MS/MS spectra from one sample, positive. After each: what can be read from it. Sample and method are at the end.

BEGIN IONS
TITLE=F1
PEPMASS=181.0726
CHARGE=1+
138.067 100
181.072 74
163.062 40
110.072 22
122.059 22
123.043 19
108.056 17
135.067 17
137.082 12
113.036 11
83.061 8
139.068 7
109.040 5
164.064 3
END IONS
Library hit: Theobromine; C7H8N4O2; [M+H]+; Cn1cnc2c1c(=O)[nH]c(=O)n2C. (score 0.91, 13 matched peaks). RT 1.3 min.
Peaks:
  181.072 precursor
  163.062 C7H7N4O+
  138.067 C6H8N3O+
  135.067 C6H7N4+
  123.043 C5H5N3O+•
  122.059 C5H6N4+•
  113.036 C4H5N2O2+
  110.072 C5H8N3+
  109.040 C5H5N2O+
  108.056 C5H6N3+
  83.061 C4H7N2+

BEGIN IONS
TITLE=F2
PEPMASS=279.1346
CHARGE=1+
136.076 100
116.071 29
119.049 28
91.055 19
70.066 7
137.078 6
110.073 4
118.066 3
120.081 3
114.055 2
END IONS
Putatively tyrosyl-proline (C14H18N2O4, [M+H]+): NC(Cc1ccc(O)cc1)C(=O)N1CCCC1C(=O)O. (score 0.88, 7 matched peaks). RT 1.4 min.
Peaks:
  136.076 C8H10NO+ tyrosine immonium
  119.049 C8H7O+
  118.066 C8H8N+
  116.071 C5H10NO2+ (*N1CCCC1C(=O)O)
  114.055 C5H8NO2+ (*N1CCCC1C(=O)O)
  91.055 C7H7+ benzyl/tropylium
  70.066 C4H8N+ pyrrolinium (proline/pyrrolidine immonium)

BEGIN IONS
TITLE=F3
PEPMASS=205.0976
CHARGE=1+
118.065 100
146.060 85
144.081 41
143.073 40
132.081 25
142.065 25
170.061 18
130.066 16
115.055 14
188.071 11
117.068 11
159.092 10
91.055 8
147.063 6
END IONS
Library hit: Tryptophan; C11H12N2O2; [M+H]+; O=C(O)C(N)Cc1c[nH]c2ccccc12. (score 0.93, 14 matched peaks). RT 1.5 min.
Peaks:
  188.071 C11H10NO2+
  170.061 C11H8NO+
  159.092 C10H11N2+ tryptophan immonium
  146.060 C9H8NO+
  144.081 C10H10N+
  143.073 C10H9N+•
  142.065 C10H8N+
  132.081 C9H10N+ (*Cc1c[nH]c2ccccc12)
  130.066 C9H8N+ indolylmethyl (quinolinium)
  118.065 C8H8N+ (*c1c[nH]c2ccccc12)
  115.055 C9H7+
  91.055 C7H7+

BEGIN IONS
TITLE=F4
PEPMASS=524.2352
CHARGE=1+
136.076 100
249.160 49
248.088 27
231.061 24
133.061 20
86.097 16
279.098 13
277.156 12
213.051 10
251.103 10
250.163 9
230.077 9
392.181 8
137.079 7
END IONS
Ion C23H34N5O9+, likely [M+H]+ of C23H33N5O9; structure open. Class: Polypeptides. RT 1.6 min.
Peaks:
  277.156 C15H21N2O3+
  248.088 C8H14N3O6+
  230.077 C8H12N3O5+
  213.051 C8H9N2O5+
  136.076 C8H10NO+
  133.061 C4H9N2O3+
  86.097 C5H12N+

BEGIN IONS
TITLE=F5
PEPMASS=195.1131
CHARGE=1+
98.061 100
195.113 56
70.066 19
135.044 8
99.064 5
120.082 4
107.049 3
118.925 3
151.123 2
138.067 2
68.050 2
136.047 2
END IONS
Ion formula C10H15N2O2+; adduct and structure open. Possibly formed in the source. RT 1.7 min.
Peaks:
  195.113 precursor
  98.061 C5H8NO+
  70.066 C4H8N+

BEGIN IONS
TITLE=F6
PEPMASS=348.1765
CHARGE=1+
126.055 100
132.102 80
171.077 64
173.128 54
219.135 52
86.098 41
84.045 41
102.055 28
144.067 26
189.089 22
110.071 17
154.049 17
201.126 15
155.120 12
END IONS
Ion C14H26N3O7+, likely [M+H]+ of C14H25N3O7; structure open. Class: Polypeptides. RT 1.8 min.
Peaks:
  219.135 C9H19N2O4+
  201.126 C9H17N2O3+
  189.089 C7H13N2O4+
  171.077 C7H11N2O3+
  155.120 C8H15N2O+
  144.067 C6H10NO3+
  132.102 C6H14NO2+
  126.055 C6H8NO2+
  102.055 C4H8NO2+
  84.045 C4H6NO+
Ranked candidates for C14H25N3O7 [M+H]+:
  Glu-Ser-Leu, CC(C)CC(NC(=O)C(CO)NC(=O)C(N)CCC(=O)O)C(=O)O 0.10
  Glu-Ser-Ile, CCC(C)C(NC(=O)C(CO)NC(=O)C(N)CCC(=O)O)C(=O)O 0.04
  not listed 0.86

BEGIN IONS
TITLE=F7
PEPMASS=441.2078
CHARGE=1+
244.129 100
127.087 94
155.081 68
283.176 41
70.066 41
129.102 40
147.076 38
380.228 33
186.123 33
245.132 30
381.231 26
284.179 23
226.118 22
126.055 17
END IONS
Ion C18H29N6O7+, likely [M+H]+ of C18H28N6O7; structure open. RT 2.3 min.
Peaks:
  284.179 C17H22N3O+
  244.129 C8H16N6O3+•
  147.076 C5H11N2O3+
  127.087 C6H11N2O+
  70.066 C4H8N+
Ranked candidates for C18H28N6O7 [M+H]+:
  NC(=O)CCC(NC(=O)C1CCCN1C(=O)C1CCCN1C(=O)CNC(N)=O)C(=O)O (in silico) 0.17
  not listed 0.83

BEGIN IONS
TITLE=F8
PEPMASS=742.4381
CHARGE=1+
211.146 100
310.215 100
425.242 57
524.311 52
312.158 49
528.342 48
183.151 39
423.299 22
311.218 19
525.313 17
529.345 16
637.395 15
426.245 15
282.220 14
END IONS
Ion C34H60N7O11+, likely [M+H]+ of C34H59N7O11; structure open. RT 3.8 min.
Peaks:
  637.395 C31H53N6O8+
  310.215 C16H28N3O3+
  282.220 C15H28N3O2+
  211.146 C11H19N2O2+
  183.151 C10H19N2O+

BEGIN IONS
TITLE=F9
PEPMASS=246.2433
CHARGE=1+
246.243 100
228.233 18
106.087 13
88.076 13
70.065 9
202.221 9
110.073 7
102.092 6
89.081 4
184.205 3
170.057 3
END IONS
Ion formula C14H32NO2+; adduct and structure open. RT 4.7 min.
Peaks:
  246.243 precursor
  228.233 C14H30NO+

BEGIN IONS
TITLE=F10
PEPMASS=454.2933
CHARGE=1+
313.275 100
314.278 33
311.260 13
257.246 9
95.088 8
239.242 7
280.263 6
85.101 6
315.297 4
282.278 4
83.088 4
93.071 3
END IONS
Fragments are those of a lysophosphatidylethanolamine. Mass fits LPE 16:0, C21H44NO7P, as [M+H]+. Branching and the place of the chain on the backbone are not determined. RT 6.4 min.
Peaks:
  313.275 C19H37O3+
  311.260 C19H35O3+

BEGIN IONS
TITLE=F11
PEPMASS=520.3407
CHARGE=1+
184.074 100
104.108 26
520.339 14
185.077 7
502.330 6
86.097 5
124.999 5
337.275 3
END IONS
Level 3: LPC 18:2 | C26H50NO7P | [M+H]+. The chain is known only by its carbons and double bonds. RT 6.5 min.
Peaks:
  520.339 precursor
  502.330 C26H49NO6P+
  184.074 C5H15NO4P+
  104.108 C5H14NO+
  86.097 C5H12N+

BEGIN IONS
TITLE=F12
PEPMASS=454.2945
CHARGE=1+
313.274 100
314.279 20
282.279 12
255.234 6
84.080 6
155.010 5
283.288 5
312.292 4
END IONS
Fragments are those of a lysophosphatidylethanolamine. Mass fits LPE 16:0, C21H44NO7P, as [M+H]+. RT 6.6 min.
Peaks:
  313.274 C19H37O3+
  312.292 C19H38NO2+
  255.234 C16H31O2+

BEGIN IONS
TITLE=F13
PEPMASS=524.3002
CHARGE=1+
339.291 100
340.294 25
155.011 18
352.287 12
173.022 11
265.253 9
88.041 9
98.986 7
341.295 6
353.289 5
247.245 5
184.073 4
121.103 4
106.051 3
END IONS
Level 3: C24H46NO9P | [M+H]+ | LPS 18:1 or isomer. The chain is known only by its carbons and double bonds. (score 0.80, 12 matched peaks). RT 6.7 min.
Peaks:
  352.287 C21H38NO3+
  339.291 C21H39O3+
  265.253 C18H33O+
  173.022 C3H10O6P+
  155.011 C3H8O5P+
  121.103 C9H13+
  106.051 C3H8NO3+
  88.041 C3H6NO2+

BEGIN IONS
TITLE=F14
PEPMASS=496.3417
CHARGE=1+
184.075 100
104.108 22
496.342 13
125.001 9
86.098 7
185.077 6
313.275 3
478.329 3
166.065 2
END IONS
LPC 16:0, C24H50NO7P, [M+H]+; lysophosphatidylcholine by its class-specific fragments. RT 6.7 min.
Peaks:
  496.342 precursor
  184.075 C5H15NO4P+
  125.001 C2H6O4P+
  104.108 C5H14NO+
  86.098 C5H12N+

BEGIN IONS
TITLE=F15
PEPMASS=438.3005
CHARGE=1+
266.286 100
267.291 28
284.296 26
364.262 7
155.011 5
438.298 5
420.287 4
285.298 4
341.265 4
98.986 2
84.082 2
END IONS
[M+H]+ of C21H44NO6P. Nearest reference: LPE O-16:1; the fit is partial. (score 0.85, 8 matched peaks). RT 6.7 min.
Peaks:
  438.298 precursor
  364.262 C18H39NO4P+
  284.296 C18H38NO+
  266.286 C18H36N+
  155.011 C3H8O5P+
  98.986 H4O4P+
  84.082 C5H10N+

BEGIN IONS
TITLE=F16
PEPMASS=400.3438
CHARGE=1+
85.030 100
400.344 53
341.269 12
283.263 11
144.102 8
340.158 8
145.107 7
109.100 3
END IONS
Level 3: CAR 16:0 | C23H45NO4 | [M+H]+. The spectrum gives chain length, not branching or attachment site. RT 6.8 min.
Peaks:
  400.344 precursor
  341.269 C20H37O4+
  283.263 C18H35O2+
  144.102 C7H14NO2+
  85.030 C4H5O2+

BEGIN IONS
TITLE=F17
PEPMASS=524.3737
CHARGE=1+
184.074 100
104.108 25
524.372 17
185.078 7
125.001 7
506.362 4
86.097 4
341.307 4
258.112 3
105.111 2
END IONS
Level 3: LPC 18:0 | C26H54NO7P | [M+H]+. Branching and the place of the chain on the backbone are not determined. RT 7.3 min.
Peaks:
  524.372 precursor
  506.362 C26H53NO6P+
  184.074 C5H15NO4P+
  125.001 C2H6O4P+
  104.108 C5H14NO+
  86.097 C5H12N+

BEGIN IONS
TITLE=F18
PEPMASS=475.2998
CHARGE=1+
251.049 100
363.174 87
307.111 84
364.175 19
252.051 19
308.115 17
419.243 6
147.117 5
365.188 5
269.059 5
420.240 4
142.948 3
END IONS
Ion C28H44O4P+, likely [M+H]+ of C28H43O4P; structure open. RT 7.9 min.
Peaks:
  365.188 C20H30O4P+
  363.174 C20H28O4P+
  307.111 C16H20O4P+
  251.049 C12H12O4P+
  147.117 C11H15+
Ranked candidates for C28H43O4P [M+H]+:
  bis(2,4-ditert-butylphenyl) hydrogen phosphate, CC(C)(C)c1ccc(OP(=O)(O)Oc2ccc(C(C)(C)C)cc2C(C)(C)C)c(C(C)(C)C)c1 0.30
  bis(2,6-ditert-butylphenyl) hydrogen phosphate, CC(C)(C)c1cccc(C(C)(C)C)c1OP(=O)(O)Oc1c(C(C)(C)C)cccc1C(C)(C)C 0.07
  CC(C)(C)CC(C)(C)c1ccc(OP(=O)(O)Oc2ccc(C(C)(C)CC(C)(C)C)cc2)cc1 0.04
  bis(3,5-ditert-butylphenyl) hydrogen phosphate, CC(C)(C)c1cc(OP(=O)(O)Oc2cc(C(C)(C)C)cc(C(C)(C)C)c2)cc(C(C)(C)C)c1 0.03
  not listed 0.56

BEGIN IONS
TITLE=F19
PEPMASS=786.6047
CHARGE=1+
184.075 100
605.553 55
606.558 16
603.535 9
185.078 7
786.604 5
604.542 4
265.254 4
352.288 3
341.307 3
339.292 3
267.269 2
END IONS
Fragments are those of a phosphatidylcholine. Mass fits PC 36:2, C44H84NO8P, as [M+H]+. Only the total of carbons and double bonds is known. RT 8.8 min.
Peaks:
  786.604 precursor
  605.553 C39H73O4+
  603.535 C39H71O4+
  184.075 C5H15NO4P+

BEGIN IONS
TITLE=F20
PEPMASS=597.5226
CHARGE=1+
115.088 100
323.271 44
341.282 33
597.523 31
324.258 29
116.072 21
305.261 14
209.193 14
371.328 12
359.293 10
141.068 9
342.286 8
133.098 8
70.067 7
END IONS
Ion C35H69N2O5+, likely [M+H]+ of C35H68N2O5; structure open. RT 8.8 min.
Peaks:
  597.523 precursor
  371.328 C21H43N2O3+
  359.293 C19H39N2O4+
  341.282 C19H37N2O3+
  324.258 C22H32N2+•
  323.271 C19H35N2O2+
  305.261 C19H33N2O+
  133.098 C5H13N2O2+
  116.072 C5H10NO2+
  115.088 C5H11N2O+
Ranked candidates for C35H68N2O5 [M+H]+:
  CCCCCCCCCCCCCCCC(=O)OC(CCCCCCCCCCC)CC(=O)NC(CCCN)C(=O)O (in silico) 0.19
  CCCCCCCCCCCCCCCC(=O)OC(CCCCCC)CCCCCCC(=O)NC(CCCN)C(=O)O 0.04
  CCCCCCCCCCCCCCCC(=O)NCCCC(NC(=O)CC(O)CCCCCCCCCCC)C(=O)O (in silico) 0.03
  not listed 0.74

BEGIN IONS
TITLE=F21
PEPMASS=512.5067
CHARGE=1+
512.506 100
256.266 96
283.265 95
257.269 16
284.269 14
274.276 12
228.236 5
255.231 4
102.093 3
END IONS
Ion formula C32H66NO3+; adduct and structure open. RT 8.9 min.
Peaks:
  512.506 precursor
  283.265 C18H35O2+
  274.276 C16H36NO2+
  256.266 C16H34NO+

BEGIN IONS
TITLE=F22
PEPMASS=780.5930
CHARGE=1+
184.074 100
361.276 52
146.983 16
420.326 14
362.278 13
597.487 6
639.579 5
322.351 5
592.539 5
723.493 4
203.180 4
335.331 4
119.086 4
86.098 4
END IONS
Ion formula C45H83NO7P+; adduct and structure open. Class: Glycerophospholipids. RT 9.1 min.
Peaks:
  597.487 C32H70O7P+
  420.326 C22H47NO4P+
  361.276 C23H37O3+
  335.331 C23H43O+
  203.180 C15H23+
  184.074 C5H15NO4P+

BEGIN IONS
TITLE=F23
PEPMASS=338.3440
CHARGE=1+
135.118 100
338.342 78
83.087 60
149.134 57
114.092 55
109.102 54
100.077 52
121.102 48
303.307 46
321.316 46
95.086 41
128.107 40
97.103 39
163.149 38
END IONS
Ion formula C22H44NO+; adduct and structure open. RT 9.2 min.
Peaks:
  338.342 precursor
  321.316 C22H41O+
  303.307 C22H39+
  163.149 C12H19+
  149.134 C11H17+
  135.118 C10H15+
  128.107 C7H14NO+
  121.102 C9H13+
  114.092 C6H12NO+
  109.102 C8H13+
  97.103 C7H13+
  95.086 C7H11+
  83.087 C6H11+

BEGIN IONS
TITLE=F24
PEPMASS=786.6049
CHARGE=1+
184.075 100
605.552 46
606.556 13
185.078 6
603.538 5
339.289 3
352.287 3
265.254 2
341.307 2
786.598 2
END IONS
phosphatidylcholine; PC 36:2; C44H84NO8P; [M+H]+. RT 9.4 min.
Peaks:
  605.552 C39H73O4+
  603.538 C39H71O4+
  184.075 C5H15NO4P+

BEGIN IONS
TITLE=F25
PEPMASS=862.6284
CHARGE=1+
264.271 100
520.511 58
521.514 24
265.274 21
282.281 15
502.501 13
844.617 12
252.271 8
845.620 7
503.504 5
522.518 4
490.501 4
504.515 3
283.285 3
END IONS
Lipid Hex2Cer 18:1;O2/16:0 (C46H87NO13, [M+H]+), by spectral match. Double-bond positions are not determined. RT 9.4 min.
Peaks:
  844.617 C46H86NO12+
  520.511 C34H66NO2+
  504.515 C34H66NO+
  502.501 C34H64NO+
  490.501 C33H64NO+
  282.281 C18H36NO+
  264.271 C18H34N+
  252.271 C17H34N+

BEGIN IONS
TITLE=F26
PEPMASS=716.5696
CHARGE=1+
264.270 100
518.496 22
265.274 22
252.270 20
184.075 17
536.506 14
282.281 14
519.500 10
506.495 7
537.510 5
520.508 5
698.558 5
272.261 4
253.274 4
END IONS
Ion C40H78NO9+, likely [M+H]+ of C40H77NO9; structure open. RT 9.6 min.
Peaks:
  698.558 C40H76NO8+
  536.506 C34H66NO3+
  518.496 C34H64NO2+
  506.495 C33H64NO2+
  282.281 C18H36NO+
  272.261 C16H34NO2+
  264.270 C18H34N+
  252.270 C17H34N+
  184.075 C9H12O4+•

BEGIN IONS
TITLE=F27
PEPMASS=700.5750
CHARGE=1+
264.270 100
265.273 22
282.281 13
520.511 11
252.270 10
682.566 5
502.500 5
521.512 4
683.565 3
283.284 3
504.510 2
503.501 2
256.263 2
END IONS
Head-group and chain ions give hexosylceramide: HexCer 18:1;O2/16:0, C40H77NO8, [M+H]+. RT 9.8 min.
Peaks:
  682.566 C40H76NO7+
  520.511 C34H66NO2+
  502.500 C34H64NO+
  282.281 C18H36NO+
  264.270 C18H34N+
  252.270 C17H34N+

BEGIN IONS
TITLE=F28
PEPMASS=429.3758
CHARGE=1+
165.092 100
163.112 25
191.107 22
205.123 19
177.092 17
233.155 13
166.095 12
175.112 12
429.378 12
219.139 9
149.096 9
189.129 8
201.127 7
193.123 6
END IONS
Ion formula C29H49O2+; adduct and structure open. RT 10.1 min.
Peaks:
  429.378 precursor
  233.155 C15H21O2+
  219.139 C14H19O2+
  205.123 C13H17O2+
  201.127 C14H17O+
  193.123 C12H17O2+
  191.107 C12H15O2+
  189.129 C13H17O+
  177.092 C11H13O2+
  175.112 C12H15O+
  165.092 C10H13O2+
  163.112 C11H15O+
Ranked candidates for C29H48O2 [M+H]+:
  Cc1c(C)c2c(c(C)c1O)CCC(C)(C=CCC(C)CCCC(C)CCCC(C)C)O2 0.26
  not listed 0.74

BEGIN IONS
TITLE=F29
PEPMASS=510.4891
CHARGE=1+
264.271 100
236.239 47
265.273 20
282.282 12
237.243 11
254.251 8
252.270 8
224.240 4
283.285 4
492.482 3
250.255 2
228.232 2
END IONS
Lipid: Cer 32:1;O2 (C32H63NO3, [M+H]+). RT 10.1 min.
Peaks:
  282.282 C18H36NO+
  264.271 C18H34N+
  252.270 C17H34N+
  236.239 C16H30N+
  224.240 C15H30N+

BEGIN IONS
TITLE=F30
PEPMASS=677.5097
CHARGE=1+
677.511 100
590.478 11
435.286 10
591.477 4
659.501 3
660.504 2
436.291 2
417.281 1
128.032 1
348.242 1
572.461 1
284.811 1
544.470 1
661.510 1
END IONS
Ion C37H70N2NaO7+, likely [M+Na]+ of C37H70N2O7; structure open. RT 10.1 min.
Peaks:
  677.511 precursor
  659.501 C37H68N2NaO6+
  590.478 C34H65NNaO5+
  544.470 C33H63NNaO3+
  435.286 C22H40N2NaO5+
  348.242 C17H34NO6+
  128.032 C3H7NNaO3+
Ranked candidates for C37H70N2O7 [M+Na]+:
  CC(C)CCCCCCCCCCCC(=O)OC(CCCCCCCCCCCC(C)C)CC(=O)NCC(=O)NC(CO)C(=O)O 0.48
  NAGlySer 15:0/17:0, CCCCCCCCCCCCCCC(=O)OC(CCCCCCCC)CCCCCCCC(=O)NCC(=O)NC(CO)C(=O)O 0.07
  CCCC(C)CCCCCCCCCC(CC(=O)NCC(=O)NC(CO)C(=O)O)OC(=O)CCCCCCCCCCCC(C)C 0.05
  not listed 0.40

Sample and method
Organism: Homo sapiens
Instrument: maXis
Sample: material: saliva; time: time point 6; extract: methanol
Project: SEED - Saliva Metabolomics
Accession: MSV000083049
